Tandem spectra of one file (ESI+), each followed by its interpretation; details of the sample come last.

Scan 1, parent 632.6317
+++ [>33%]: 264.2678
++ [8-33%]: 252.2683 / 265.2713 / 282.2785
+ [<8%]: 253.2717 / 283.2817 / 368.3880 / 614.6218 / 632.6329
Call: Lipid: Cer 18:1;O2/24:0 (C42H83NO3, [M+H-H2O]+). RT = 25.3 min.
Peaks: 252.2683 = C17H34N+ | 264.2678 = C18H34N+ | 282.2785 = C18H36NO+ | 632.6329 = C42H82NO2+ precursor

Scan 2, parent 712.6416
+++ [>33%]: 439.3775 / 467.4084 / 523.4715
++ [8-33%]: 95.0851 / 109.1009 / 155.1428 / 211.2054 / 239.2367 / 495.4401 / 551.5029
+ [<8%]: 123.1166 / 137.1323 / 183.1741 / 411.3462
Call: Level 3: TG 40:0 | C43H82O6 | [M+NH4]+. RT = 26.0 min.
Peaks: 95.0851 = C7H11+ | 109.1009 = C8H13+ | 123.1166 = C9H15+ | 137.1323 = C10H17+ | 155.1428 = C10H19O+ | 183.1741 = C12H23O+ | 211.2054 = C14H27O+ | 239.2367 = C16H31O+ | 411.3462 = C25H47O4+ | 439.3775 = C27H51O4+ | 467.4084 = C29H55O4+ | 495.4401 = C31H59O4+ | 523.4715 = C33H63O4+ | 551.5029 = C35H67O4+

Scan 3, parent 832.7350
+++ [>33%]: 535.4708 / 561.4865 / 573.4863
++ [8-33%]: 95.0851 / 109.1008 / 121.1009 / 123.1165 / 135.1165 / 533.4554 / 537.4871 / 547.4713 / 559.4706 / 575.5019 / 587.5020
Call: [M+NH4]+ of TG 49:3, C52H94O6 (rule-based lipid annotation). Only the total of carbons and double bonds is known. RT = 27.0 min.
Peaks: 95.0851 = C7H11+ | 109.1008 = C8H13+ | 121.1009 = C9H13+ | 123.1165 = C9H15+ | 135.1165 = C10H15+ | 533.4554 = C34H61O4+ | 535.4708 = C34H63O4+ | 537.4871 = C34H65O4+ | 547.4713 = C35H63O4+ | 559.4706 = C36H63O4+ | 561.4865 = C36H65O4+ | 573.4863 = C37H65O4+ | 575.5019 = C37H67O4+ | 587.5020 = C38H67O4+

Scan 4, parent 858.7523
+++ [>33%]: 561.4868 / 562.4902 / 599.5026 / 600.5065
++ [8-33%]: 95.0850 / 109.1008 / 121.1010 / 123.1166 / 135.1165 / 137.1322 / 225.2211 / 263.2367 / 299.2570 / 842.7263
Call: triacylglycerol; TG 51:4; C54H96O6; [M+NH4]+. RT = 27.1 min.
Peaks: 95.0850 = C7H11+ | 109.1008 = C8H13+ | 121.1010 = C9H13+ | 123.1166 = C9H15+ | 135.1165 = C10H15+ | 137.1322 = C10H17+ | 225.2211 = C15H29O+ | 263.2367 = C18H31O+ | 299.2570 = C18H35O3+ | 561.4868 = C36H65O4+ | 599.5026 = C39H67O4+

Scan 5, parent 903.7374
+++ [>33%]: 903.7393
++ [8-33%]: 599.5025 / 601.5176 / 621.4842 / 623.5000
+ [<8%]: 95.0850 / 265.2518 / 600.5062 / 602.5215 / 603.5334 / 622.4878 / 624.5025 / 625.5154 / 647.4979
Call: Ion C57H100NaO6+, likely [M+Na]+ of C57H100O6; structure open. Class: Glycerolipids. RT = 27.4 min.
Peaks: 95.0850 = C7H11+ | 265.2518 = C18H33O+ | 599.5025 = C39H67O4+ | 601.5176 = C39H69O4+ | 603.5334 = C39H71O4+ | 647.4979 = C41H68NaO4+ | 903.7393 = C57H100NaO6+ precursor

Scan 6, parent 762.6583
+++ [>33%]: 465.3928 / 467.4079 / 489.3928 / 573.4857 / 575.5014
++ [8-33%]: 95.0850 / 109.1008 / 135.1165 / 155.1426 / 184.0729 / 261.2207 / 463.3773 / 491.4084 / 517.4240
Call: [M+NH4]+ of TG 44:3, C47H84O6 (rule-based lipid annotation). RT = 25.6 min.
Peaks: 95.0850 = C7H11+ | 109.1008 = C8H13+ | 135.1165 = C10H15+ | 155.1426 = C10H19O+ | 261.2207 = C18H29O+ | 463.3773 = C29H51O4+ | 465.3928 = C29H53O4+ | 467.4079 = C29H55O4+ | 489.3928 = C31H53O4+ | 491.4084 = C31H55O4+ | 517.4240 = C33H57O4+ | 573.4857 = C37H65O4+ | 575.5014 = C37H67O4+

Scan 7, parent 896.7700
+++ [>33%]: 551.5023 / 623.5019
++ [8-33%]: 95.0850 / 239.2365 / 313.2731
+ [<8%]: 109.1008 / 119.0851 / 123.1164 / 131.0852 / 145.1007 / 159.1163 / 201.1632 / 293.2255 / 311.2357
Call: [M+NH4]+ of TG 54:6, C57H98O6 (rule-based lipid annotation). Only the total of carbons and double bonds is known. RT = 27.4 min.
Peaks: 95.0850 = C7H11+ | 109.1008 = C8H13+ | 123.1164 = C9H15+ | 239.2365 = C16H31O+ | 293.2255 = C22H29+ | 311.2357 = C22H31O+ | 313.2731 = C19H37O3+ | 551.5023 = C35H67O4+ | 623.5019 = C41H67O4+

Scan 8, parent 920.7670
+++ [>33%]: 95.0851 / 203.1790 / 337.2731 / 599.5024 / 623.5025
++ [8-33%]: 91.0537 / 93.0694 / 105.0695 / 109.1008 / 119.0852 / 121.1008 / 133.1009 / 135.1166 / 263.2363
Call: [M+NH4]+ of TG 56:8, C59H98O6 (rule-based lipid annotation). RT = 26.8 min.
Peaks: 91.0537 = C7H7+ | 93.0694 = C7H9+ | 95.0851 = C7H11+ | 105.0695 = C8H9+ | 109.1008 = C8H13+ | 119.0852 = C9H11+ | 121.1008 = C9H13+ | 133.1009 = C10H13+ | 135.1166 = C10H15+ | 203.1790 = C15H23+ | 263.2363 = C18H31O+ | 337.2731 = C21H37O3+ | 599.5024 = C39H67O4+ | 623.5025 = C41H67O4+

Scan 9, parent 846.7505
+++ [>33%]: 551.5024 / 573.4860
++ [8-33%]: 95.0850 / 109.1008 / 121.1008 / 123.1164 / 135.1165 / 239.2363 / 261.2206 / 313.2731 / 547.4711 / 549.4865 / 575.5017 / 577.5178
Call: [M+NH4]+ of TG 50:3, C53H96O6 (rule-based lipid annotation). RT = 27.5 min.
Peaks: 95.0850 = C7H11+ | 109.1008 = C8H13+ | 121.1008 = C9H13+ | 123.1164 = C9H15+ | 135.1165 = C10H15+ | 239.2363 = C16H31O+ | 261.2206 = C18H29O+ | 313.2731 = C19H37O3+ | 547.4711 = C35H63O4+ | 549.4865 = C35H65O4+ | 551.5024 = C35H67O4+ | 573.4860 = C37H65O4+ | 575.5017 = C37H67O4+ | 577.5178 = C37H69O4+

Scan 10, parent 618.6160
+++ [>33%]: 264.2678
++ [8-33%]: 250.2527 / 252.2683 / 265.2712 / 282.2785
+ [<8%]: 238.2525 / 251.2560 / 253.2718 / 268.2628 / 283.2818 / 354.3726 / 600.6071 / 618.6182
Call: Level 3: Cer 18:1;O2/23:0 | C41H81NO3 | [M+H-H2O]+. RT = 24.9 min.
Peaks: 250.2527 = C17H32N+ | 252.2683 = C17H34N+ | 264.2678 = C18H34N+ | 282.2785 = C18H36NO+ | 618.6182 = C41H80NO2+ precursor

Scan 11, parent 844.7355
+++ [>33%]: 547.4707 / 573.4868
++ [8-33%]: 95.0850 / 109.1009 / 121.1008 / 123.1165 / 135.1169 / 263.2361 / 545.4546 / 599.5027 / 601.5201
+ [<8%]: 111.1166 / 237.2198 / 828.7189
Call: Lipid: TG 50:4 (C53H94O6, [M+NH4]+). RT = 26.8 min.
Peaks: 95.0850 = C7H11+ | 109.1009 = C8H13+ | 111.1166 = C8H15+ | 121.1008 = C9H13+ | 123.1165 = C9H15+ | 135.1169 = C10H15+ | 237.2198 = C16H29O+ | 263.2361 = C18H31O+ | 545.4546 = C35H61O4+ | 547.4707 = C35H63O4+ | 573.4868 = C37H65O4+ | 599.5027 = C39H67O4+

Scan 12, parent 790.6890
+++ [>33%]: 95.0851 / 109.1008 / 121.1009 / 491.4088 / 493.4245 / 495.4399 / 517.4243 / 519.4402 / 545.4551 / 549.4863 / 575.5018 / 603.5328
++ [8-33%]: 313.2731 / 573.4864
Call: Level 3: TG 46:3 | C49H88O6 | [M+NH4]+. RT = 26.4 min.
Peaks: 95.0851 = C7H11+ | 109.1008 = C8H13+ | 121.1009 = C9H13+ | 313.2731 = C19H37O3+ | 491.4088 = C31H55O4+ | 493.4245 = C31H57O4+ | 495.4399 = C31H59O4+ | 517.4243 = C33H57O4+ | 519.4402 = C33H59O4+ | 545.4551 = C35H61O4+ | 549.4863 = C35H65O4+ | 573.4864 = C37H65O4+ | 575.5018 = C37H67O4+ | 603.5328 = C39H71O4+

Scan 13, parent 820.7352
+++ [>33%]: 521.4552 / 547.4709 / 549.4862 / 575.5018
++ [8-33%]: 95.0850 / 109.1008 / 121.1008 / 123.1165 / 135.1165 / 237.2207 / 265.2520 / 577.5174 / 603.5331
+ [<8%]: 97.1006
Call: Lipid: TG 48:2 (C51H94O6, [M+NH4]+). RT = 27.2 min.
Peaks: 95.0850 = C7H11+ | 97.1006 = C7H13+ | 109.1008 = C8H13+ | 121.1008 = C9H13+ | 123.1165 = C9H15+ | 135.1165 = C10H15+ | 237.2207 = C16H29O+ | 265.2520 = C18H33O+ | 521.4552 = C33H61O4+ | 547.4709 = C35H63O4+ | 549.4862 = C35H65O4+ | 575.5018 = C37H67O4+ | 577.5174 = C37H69O4+ | 603.5331 = C39H71O4+

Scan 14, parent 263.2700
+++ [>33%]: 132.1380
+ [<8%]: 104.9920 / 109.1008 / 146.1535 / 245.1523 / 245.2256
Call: Not annotated. RT = 26.1 min

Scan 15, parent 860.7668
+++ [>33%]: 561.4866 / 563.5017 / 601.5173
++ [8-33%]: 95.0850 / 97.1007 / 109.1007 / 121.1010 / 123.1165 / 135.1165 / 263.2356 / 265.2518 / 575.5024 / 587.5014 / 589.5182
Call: Lipid: TG 51:3 (C54H98O6, [M+NH4]+). RT = 27.5 min.
Peaks: 95.0850 = C7H11+ | 97.1007 = C7H13+ | 109.1007 = C8H13+ | 121.1010 = C9H13+ | 123.1165 = C9H15+ | 135.1165 = C10H15+ | 263.2356 = C18H31O+ | 265.2518 = C18H33O+ | 561.4866 = C36H65O4+ | 563.5017 = C36H67O4+ | 575.5024 = C37H67O4+ | 587.5014 = C38H67O4+ | 589.5182 = C38H69O4+ | 601.5173 = C39H69O4+

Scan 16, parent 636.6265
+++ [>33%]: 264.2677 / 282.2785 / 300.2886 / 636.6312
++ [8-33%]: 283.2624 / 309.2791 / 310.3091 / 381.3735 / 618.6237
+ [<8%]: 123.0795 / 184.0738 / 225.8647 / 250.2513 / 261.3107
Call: Fragments are those of a ceramide. Mass fits Cer 18:1;O2/23:0, C41H81NO3, as [M+H]+. RT = 24.9 min.
Peaks: 123.0795 = C8H11O+ | 250.2513 = C17H32N+ | 264.2677 = C18H34N+ | 282.2785 = C18H36NO+ | 283.2624 = C18H35O2+ | 300.2886 = C18H38NO2+ | 309.2791 = C20H37O2+ | 310.3091 = C20H40NO+ | 636.6312 = C41H82NO3+ precursor

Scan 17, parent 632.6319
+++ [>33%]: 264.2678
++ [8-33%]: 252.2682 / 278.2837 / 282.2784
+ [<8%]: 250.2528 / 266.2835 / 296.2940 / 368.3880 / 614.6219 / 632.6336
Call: Fragments are those of a ceramide. Mass fits Cer 18:1;O2/24:0, C42H83NO3, as [M+H-H2O]+. RT = 25.2 min.
Peaks: 252.2682 = C17H34N+ | 264.2678 = C18H34N+ | 278.2837 = C19H36N+ | 282.2784 = C18H36NO+ | 296.2940 = C19H38NO+ | 632.6336 = C42H82NO2+ precursor

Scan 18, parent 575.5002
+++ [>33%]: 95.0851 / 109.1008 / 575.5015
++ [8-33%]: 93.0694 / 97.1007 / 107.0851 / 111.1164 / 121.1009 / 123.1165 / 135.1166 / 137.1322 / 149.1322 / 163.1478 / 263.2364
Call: Ion C37H67O4+, likely [M+H-H2O]+ of C37H68O5; structure open. Class: Glycerolipids. RT = 27.3 min.
Peaks: 93.0694 = C7H9+ | 95.0851 = C7H11+ | 97.1007 = C7H13+ | 107.0851 = C8H11+ | 109.1008 = C8H13+ | 111.1164 = C8H15+ | 121.1009 = C9H13+ | 123.1165 = C9H15+ | 135.1166 = C10H15+ | 137.1322 = C10H17+ | 149.1322 = C11H17+ | 163.1478 = C12H19+ | 263.2364 = C18H31O+ | 575.5015 = C37H67O4+ precursor

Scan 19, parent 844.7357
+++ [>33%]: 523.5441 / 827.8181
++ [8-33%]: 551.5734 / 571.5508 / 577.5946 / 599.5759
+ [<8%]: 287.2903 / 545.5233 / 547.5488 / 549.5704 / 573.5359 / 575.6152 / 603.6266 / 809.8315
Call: The ion is C53H98NO6+. Class: Glycerolipids. RT = 27.1 min.
Peaks: 523.5441 = C35H71O2+ | 551.5734 = C37H75O2+ | 599.5759 = C41H75O2+

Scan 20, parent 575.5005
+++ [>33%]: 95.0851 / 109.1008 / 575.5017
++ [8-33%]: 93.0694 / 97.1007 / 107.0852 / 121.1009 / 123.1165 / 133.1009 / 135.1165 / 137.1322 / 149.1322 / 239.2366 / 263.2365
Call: The ion is C37H67O4+. Class: Glycerolipids. RT = 27.4 min.
Peaks: 93.0694 = C7H9+ | 95.0851 = C7H11+ | 97.1007 = C7H13+ | 107.0852 = C8H11+ | 109.1008 = C8H13+ | 121.1009 = C9H13+ | 123.1165 = C9H15+ | 133.1009 = C10H13+ | 135.1165 = C10H15+ | 137.1322 = C10H17+ | 149.1322 = C11H17+ | 239.2366 = C16H31O+ | 263.2365 = C18H31O+ | 575.5017 = C37H67O4+ precursor

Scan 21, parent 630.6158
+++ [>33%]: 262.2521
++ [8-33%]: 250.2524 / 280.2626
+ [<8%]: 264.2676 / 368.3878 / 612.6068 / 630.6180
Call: The ion is C42H80NO2+. Class: Fatty Acyls. RT = 24.7 min.
Peaks: 250.2524 = C17H32N+ | 262.2521 = C18H32N+ | 280.2626 = C18H34NO+ | 630.6180 = C42H80NO2+ precursor

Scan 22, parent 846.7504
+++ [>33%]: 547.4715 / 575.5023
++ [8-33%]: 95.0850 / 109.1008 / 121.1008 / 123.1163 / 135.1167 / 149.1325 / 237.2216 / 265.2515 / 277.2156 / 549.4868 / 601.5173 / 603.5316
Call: triacylglycerol; TG 50:3; C53H96O6; [M+NH4]+. RT = 27.2 min.
Peaks: 95.0850 = C7H11+ | 109.1008 = C8H13+ | 121.1008 = C9H13+ | 123.1163 = C9H15+ | 135.1167 = C10H15+ | 149.1325 = C11H17+ | 237.2216 = C16H29O+ | 265.2515 = C18H33O+ | 277.2156 = C18H29O2+ | 547.4715 = C35H63O4+ | 549.4868 = C35H65O4+ | 575.5023 = C37H67O4+ | 601.5173 = C39H69O4+ | 603.5316 = C39H71O4+

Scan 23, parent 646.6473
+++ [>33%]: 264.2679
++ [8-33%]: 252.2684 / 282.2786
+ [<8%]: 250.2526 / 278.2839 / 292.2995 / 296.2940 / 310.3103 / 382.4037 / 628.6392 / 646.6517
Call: ceramide; Cer 18:1;O2/25:0; C43H85NO3; [M+H-H2O]+. RT = 25.7 min.
Peaks: 252.2684 = C17H34N+ | 264.2679 = C18H34N+ | 278.2839 = C19H36N+ | 282.2786 = C18H36NO+ | 292.2995 = C20H38N+ | 646.6517 = C43H84NO2+ precursor

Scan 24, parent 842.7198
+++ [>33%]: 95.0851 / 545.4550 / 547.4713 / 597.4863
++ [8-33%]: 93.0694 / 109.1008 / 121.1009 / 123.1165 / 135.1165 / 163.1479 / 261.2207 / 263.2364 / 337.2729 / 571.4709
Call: [M+NH4]+ of TG 50:5, C53H92O6 (rule-based lipid annotation). Sum composition; the individual chains are not resolved. RT = 26.5 min.
Peaks: 93.0694 = C7H9+ | 95.0851 = C7H11+ | 109.1008 = C8H13+ | 121.1009 = C9H13+ | 123.1165 = C9H15+ | 135.1165 = C10H15+ | 163.1479 = C12H19+ | 261.2207 = C18H29O+ | 263.2364 = C18H31O+ | 337.2729 = C21H37O3+ | 545.4550 = C35H61O4+ | 547.4713 = C35H63O4+ | 571.4709 = C37H63O4+ | 597.4863 = C39H65O4+

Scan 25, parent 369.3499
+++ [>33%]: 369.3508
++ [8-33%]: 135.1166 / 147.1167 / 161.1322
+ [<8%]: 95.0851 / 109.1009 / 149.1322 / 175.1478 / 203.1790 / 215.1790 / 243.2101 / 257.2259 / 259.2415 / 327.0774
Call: The ion is C27H45+. Class: Steroids and steroid derivatives. RT = 26.1 min.
Peaks: 95.0851 = C7H11+ | 109.1009 = C8H13+ | 135.1166 = C10H15+ | 147.1167 = C11H15+ | 149.1322 = C11H17+ | 161.1322 = C12H17+ | 175.1478 = C13H19+ | 203.1790 = C15H23+ | 215.1790 = C16H23+ | 243.2101 = C18H27+ | 257.2259 = C19H29+ | 259.2415 = C19H31+ | 369.3508 = C27H45+ precursor

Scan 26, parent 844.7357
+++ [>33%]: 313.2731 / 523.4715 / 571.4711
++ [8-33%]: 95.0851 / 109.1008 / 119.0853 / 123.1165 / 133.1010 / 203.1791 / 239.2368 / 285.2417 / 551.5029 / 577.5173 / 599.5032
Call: [M+NH4]+ of TG 50:4, C53H94O6 (rule-based lipid annotation). RT = 27.1 min.
Peaks: 95.0851 = C7H11+ | 109.1008 = C8H13+ | 119.0853 = C9H11+ | 123.1165 = C9H15+ | 133.1010 = C10H13+ | 203.1791 = C15H23+ | 239.2368 = C16H31O+ | 285.2417 = C17H33O3+ | 313.2731 = C19H37O3+ | 523.4715 = C33H63O4+ | 551.5029 = C35H67O4+ | 571.4711 = C37H63O4+ | 577.5173 = C37H69O4+ | 599.5032 = C39H67O4+

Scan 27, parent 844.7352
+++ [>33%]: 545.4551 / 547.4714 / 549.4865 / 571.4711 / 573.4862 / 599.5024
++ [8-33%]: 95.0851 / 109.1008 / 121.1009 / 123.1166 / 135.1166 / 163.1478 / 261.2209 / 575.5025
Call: Level 3: TG 50:4 | C53H94O6 | [M+NH4]+. RT = 26.9 min.
Peaks: 95.0851 = C7H11+ | 109.1008 = C8H13+ | 121.1009 = C9H13+ | 123.1166 = C9H15+ | 135.1166 = C10H15+ | 163.1478 = C12H19+ | 261.2209 = C18H29O+ | 545.4551 = C35H61O4+ | 547.4714 = C35H63O4+ | 549.4865 = C35H65O4+ | 571.4711 = C37H63O4+ | 573.4862 = C37H65O4+ | 575.5025 = C37H67O4+ | 599.5024 = C39H67O4+

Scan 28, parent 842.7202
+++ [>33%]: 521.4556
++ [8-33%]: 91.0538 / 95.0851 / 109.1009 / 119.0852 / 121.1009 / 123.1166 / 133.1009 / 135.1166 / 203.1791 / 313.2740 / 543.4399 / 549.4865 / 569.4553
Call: Level 3: TG 50:5 | C53H92O6 | [M+NH4]+. RT = 26.6 min.
Peaks: 91.0538 = C7H7+ | 95.0851 = C7H11+ | 109.1009 = C8H13+ | 119.0852 = C9H11+ | 121.1009 = C9H13+ | 123.1166 = C9H15+ | 133.1009 = C10H13+ | 135.1166 = C10H15+ | 203.1791 = C15H23+ | 313.2740 = C19H37O3+ | 521.4556 = C33H61O4+ | 543.4399 = C35H59O4+ | 549.4865 = C35H65O4+ | 569.4553 = C37H61O4+

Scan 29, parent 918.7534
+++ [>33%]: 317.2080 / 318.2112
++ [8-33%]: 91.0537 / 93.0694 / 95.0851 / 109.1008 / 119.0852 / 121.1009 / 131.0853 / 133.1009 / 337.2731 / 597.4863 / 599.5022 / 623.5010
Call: triacylglycerol; TG 56:9; C59H96O6; [M+NH4]+. RT = 26.4 min.
Peaks: 91.0537 = C7H7+ | 93.0694 = C7H9+ | 95.0851 = C7H11+ | 109.1008 = C8H13+ | 119.0852 = C9H11+ | 121.1009 = C9H13+ | 131.0853 = C10H11+ | 133.1009 = C10H13+ | 337.2731 = C21H37O3+ | 597.4863 = C39H65O4+ | 599.5022 = C39H67O4+ | 623.5010 = C41H67O4+

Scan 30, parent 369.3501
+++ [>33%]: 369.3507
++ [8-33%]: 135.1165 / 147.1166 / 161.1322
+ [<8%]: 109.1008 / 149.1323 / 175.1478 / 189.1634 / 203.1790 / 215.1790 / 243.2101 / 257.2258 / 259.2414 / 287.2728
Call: The ion is C27H45+. Class: Steroids and steroid derivatives. RT = 25.5 min.
Peaks: 109.1008 = C8H13+ | 135.1165 = C10H15+ | 147.1166 = C11H15+ | 149.1323 = C11H17+ | 161.1322 = C12H17+ | 175.1478 = C13H19+ | 189.1634 = C14H21+ | 203.1790 = C15H23+ | 215.1790 = C16H23+ | 243.2101 = C18H27+ | 257.2258 = C19H29+ | 259.2414 = C19H31+ | 287.2728 = C21H35+ loss of C6H10 | 369.3507 = C27H45+ precursor

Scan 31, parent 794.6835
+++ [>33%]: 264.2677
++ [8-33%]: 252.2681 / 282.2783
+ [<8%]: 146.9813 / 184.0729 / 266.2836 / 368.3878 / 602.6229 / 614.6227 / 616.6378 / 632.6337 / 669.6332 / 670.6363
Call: Ion C48H92NO7+, likely [M+H-H2O]+ of C48H93NO8; structure open. Class: Sphingolipids. RT = 24.6 min.
Peaks: 252.2681 = C17H34N+ | 264.2677 = C18H34N+ | 282.2783 = C18H36NO+ | 616.6378 = C42H82NO+

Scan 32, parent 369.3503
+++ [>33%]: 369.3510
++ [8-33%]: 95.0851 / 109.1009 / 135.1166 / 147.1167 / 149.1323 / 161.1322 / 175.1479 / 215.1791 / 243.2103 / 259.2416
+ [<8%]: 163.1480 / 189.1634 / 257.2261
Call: The ion is C27H45+. Class: Steroids and steroid derivatives. RT = 25.8 min.
Peaks: 95.0851 = C7H11+ | 109.1009 = C8H13+ | 135.1166 = C10H15+ | 147.1167 = C11H15+ | 149.1323 = C11H17+ | 161.1322 = C12H17+ | 163.1480 = C12H19+ | 175.1479 = C13H19+ | 189.1634 = C14H21+ | 215.1791 = C16H23+ | 243.2103 = C18H27+ | 257.2261 = C19H29+ | 259.2416 = C19H31+ | 369.3510 = C27H45+ precursor

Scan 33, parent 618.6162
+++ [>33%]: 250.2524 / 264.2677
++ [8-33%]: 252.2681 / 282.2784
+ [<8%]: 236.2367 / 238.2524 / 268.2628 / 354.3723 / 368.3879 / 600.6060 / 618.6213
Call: ceramide; Cer 41:1;O2; C41H81NO3; [M+H-H2O]+. RT = 25.1 min.
Peaks: 238.2524 = C16H32N+ | 250.2524 = C17H32N+ | 252.2681 = C17H34N+ | 264.2677 = C18H34N+ | 268.2628 = C17H34NO+ | 282.2784 = C18H36NO+ | 618.6213 = C41H80NO2+ precursor

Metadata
Organism: Homo sapiens
Instrument: LTQ Velos ETD
Run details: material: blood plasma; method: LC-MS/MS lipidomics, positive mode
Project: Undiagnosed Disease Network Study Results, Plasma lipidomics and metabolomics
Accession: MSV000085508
